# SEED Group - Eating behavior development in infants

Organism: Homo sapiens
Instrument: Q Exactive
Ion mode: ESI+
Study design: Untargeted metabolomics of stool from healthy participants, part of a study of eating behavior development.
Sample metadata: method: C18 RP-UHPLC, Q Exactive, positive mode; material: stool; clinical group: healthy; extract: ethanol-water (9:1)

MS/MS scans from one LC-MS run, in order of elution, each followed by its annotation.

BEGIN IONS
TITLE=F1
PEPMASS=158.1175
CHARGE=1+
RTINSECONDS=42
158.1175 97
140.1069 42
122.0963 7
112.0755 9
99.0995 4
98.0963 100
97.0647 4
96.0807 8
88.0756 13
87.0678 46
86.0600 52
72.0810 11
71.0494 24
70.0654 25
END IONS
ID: The ion is C8H16NO2+. (p = 0.99)

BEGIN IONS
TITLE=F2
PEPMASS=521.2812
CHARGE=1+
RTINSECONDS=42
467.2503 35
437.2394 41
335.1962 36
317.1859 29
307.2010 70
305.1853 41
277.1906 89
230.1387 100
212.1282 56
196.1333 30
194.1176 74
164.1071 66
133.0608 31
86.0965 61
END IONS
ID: Likely formula C22H40N4O10 ([M+H]+, ion C22H41N4O10+). (p = 0.91)

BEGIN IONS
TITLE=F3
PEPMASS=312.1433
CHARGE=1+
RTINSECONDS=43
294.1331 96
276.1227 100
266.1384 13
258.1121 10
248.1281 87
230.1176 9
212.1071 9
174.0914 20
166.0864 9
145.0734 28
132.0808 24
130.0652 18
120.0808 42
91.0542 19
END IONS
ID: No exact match. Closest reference: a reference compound, O=CC(NC(Cc1ccccc1)C(=O)O)C(O)C(O)C(O)CO ([M+H]+ 328.1391), shifted by -15.9949 (-O). (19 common, 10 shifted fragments) Ion C15H22NO6+, neutral C15H21NO6. The link is tentative.

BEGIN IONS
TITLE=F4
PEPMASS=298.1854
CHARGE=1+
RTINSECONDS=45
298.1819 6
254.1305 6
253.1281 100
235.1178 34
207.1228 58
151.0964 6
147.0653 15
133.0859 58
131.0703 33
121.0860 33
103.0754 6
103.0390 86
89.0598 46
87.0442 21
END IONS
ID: Likely formula C12H24O7 ([M+NH4]+, ion C12H28NO7+). Likely class: Carboxylic acids and derivatives. (p = 0.97).
Ranked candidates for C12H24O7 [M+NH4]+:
CCOC(=O)COCCOCCOCCOCCO (0.48)
none of these (0.52)

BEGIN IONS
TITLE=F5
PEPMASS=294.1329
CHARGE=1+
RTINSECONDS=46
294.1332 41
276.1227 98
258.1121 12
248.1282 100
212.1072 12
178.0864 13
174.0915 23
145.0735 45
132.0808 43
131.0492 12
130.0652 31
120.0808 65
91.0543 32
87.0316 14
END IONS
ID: Peaks explained: 276.1227 C15H18NO4+, 248.1282 C14H18NO3+, 132.0808 C9H10N+, 130.0652 C9H8N+, 120.0808 C8H10N+, 91.0543 C7H7+. The ion is C15H20NO5+. (p = 0.99) May be an in-source fragment of F3.

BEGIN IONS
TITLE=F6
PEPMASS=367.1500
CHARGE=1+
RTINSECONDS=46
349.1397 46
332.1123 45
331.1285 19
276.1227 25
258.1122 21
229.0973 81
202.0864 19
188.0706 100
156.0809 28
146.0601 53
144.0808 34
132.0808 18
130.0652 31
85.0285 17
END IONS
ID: Level 3: C17H22N2O7 | [M+H]+ | 1-beta-D-Glucopyranosyl-L-tryptophan or isomer | NC(Cc1cn(C2OC(CO)C(O)C(O)C2O)c2ccccc12)C(=O)O

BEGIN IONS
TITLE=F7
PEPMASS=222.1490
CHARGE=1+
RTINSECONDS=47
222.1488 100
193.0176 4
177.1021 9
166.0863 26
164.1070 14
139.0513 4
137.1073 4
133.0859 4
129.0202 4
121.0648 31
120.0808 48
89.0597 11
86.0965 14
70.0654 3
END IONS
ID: Peaks explained: 166.0863 C9H12NO2+, 121.0648 C8H9O+, 120.0808 C8H10N+, 86.0965 C5H12N+. The ion is C13H20NO2+. (p = 0.98)

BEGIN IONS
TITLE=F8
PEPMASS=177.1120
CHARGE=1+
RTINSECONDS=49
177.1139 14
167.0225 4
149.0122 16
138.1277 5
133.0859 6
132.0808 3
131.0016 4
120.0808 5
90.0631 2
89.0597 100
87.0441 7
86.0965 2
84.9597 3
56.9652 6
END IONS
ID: Assigned ions: 89.0597 C4H9O2+, 87.0441 C4H7O2+. The ion is C8H17O4+. (p = 0.98)

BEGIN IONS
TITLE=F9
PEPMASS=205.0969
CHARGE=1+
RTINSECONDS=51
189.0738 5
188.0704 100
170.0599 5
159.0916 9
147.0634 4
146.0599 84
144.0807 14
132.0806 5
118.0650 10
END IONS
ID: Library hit: Tryptophan; C11H12N2O2; [M+H]+; NC(Cc1c[nH]c2ccccc12)C(=O)O. Ambiguous: O=C(O)CNCc1c[nH]c2ccccc12 fits too.

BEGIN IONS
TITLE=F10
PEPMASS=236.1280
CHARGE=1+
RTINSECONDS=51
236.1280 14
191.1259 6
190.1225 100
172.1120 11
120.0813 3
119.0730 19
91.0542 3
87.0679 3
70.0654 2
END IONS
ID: Main product ions: 190.1225 C12H16NO+, 172.1120 C12H14N+. The ion is C13H18NO3+. (p = 1.00)

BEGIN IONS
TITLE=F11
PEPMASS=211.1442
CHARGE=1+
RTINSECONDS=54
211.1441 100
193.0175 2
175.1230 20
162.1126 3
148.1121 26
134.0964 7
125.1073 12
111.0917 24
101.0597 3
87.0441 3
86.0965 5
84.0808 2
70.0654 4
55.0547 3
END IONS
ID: The ion is C11H19N2O2+. (p = 1.00)

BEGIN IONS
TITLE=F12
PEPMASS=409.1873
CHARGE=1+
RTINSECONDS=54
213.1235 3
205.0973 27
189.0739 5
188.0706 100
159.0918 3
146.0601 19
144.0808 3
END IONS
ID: The ion is C22H25N4O4+. (p = 0.99).
Ranked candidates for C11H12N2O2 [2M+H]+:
Tryptophan, NC(Cc1c[nH]c2ccccc12)C(=O)O (0.30)
none of these (0.70)

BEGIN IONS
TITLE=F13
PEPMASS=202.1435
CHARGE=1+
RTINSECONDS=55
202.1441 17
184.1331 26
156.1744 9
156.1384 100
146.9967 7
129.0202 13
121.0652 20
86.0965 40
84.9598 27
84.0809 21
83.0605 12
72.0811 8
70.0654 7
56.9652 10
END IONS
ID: Peaks explained: 184.1331 C10H18NO2+, 156.1384 C9H18NO+, 86.0965 C5H12N+, 84.0809 C5H10N+. Likely formula C10H19NO3 ([M+H]+, ion C10H20NO3+). (p = 0.94)

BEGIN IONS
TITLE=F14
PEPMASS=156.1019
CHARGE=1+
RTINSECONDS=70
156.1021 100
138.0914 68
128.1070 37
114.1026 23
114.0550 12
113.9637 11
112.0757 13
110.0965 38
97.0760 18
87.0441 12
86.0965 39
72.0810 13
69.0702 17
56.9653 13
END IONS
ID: The ion is C8H14NO2+. (p = 1.00).
Ranked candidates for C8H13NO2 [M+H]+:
Bemegride, CCC1(C)CC(=O)NC(=O)C1 (0.07)
3,3-dimethyl-2-oxa-5-azaspiro[3.4]octan-1-one, CC1(C)OC(=O)C12CCCN2 (0.04)
none of these (0.89)

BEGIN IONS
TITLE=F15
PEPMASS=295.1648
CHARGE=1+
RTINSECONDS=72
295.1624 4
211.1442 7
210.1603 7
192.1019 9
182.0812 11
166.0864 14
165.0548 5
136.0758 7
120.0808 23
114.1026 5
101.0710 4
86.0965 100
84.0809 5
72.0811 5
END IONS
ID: The ion is C15H23N2O4+. (p = 1.00)

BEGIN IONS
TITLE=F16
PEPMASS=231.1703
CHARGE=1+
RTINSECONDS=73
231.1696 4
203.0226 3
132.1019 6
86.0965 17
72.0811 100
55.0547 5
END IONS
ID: Likely formula C11H22N2O3 ([M+H]+, ion C11H23N2O3+). Likely class: Carboxylic acids and derivatives. (p = 1.00).
Ranked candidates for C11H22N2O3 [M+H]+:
Valylleucine, CC(C)CC(NC(=O)C(N)C(C)C)C(=O)O (0.08)
ValylIsoleucine, CCC(C)C(NC(=O)C(N)C(C)C)C(=O)O (0.05)
none of these (0.87)

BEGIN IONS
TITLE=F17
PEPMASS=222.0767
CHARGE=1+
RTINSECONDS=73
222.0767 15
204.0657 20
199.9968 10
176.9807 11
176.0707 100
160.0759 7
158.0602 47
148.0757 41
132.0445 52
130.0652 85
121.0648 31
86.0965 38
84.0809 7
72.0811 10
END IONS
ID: Likely formula C11H11NO4 ([M+H]+, ion C11H12NO4+). (p = 0.98)

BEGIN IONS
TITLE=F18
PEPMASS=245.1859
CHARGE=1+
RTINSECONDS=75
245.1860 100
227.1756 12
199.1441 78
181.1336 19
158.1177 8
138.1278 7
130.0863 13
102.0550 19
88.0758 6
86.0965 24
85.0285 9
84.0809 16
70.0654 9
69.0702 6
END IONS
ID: The ion is C12H25N2O3+. (p = 0.99)

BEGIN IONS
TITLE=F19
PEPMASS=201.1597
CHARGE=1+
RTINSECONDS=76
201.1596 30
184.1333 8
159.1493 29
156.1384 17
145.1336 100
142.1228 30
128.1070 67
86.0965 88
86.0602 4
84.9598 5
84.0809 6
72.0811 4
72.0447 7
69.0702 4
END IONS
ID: The ion is C10H21N2O2+. (p = 1.00)

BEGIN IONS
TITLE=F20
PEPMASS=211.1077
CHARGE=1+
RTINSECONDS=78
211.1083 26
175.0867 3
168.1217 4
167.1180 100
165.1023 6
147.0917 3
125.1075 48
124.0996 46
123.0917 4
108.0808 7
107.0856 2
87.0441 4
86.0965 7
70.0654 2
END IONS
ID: Likely formula C10H14N2O3 ([M+H]+, ion C10H15N2O3+). (p = 0.77)
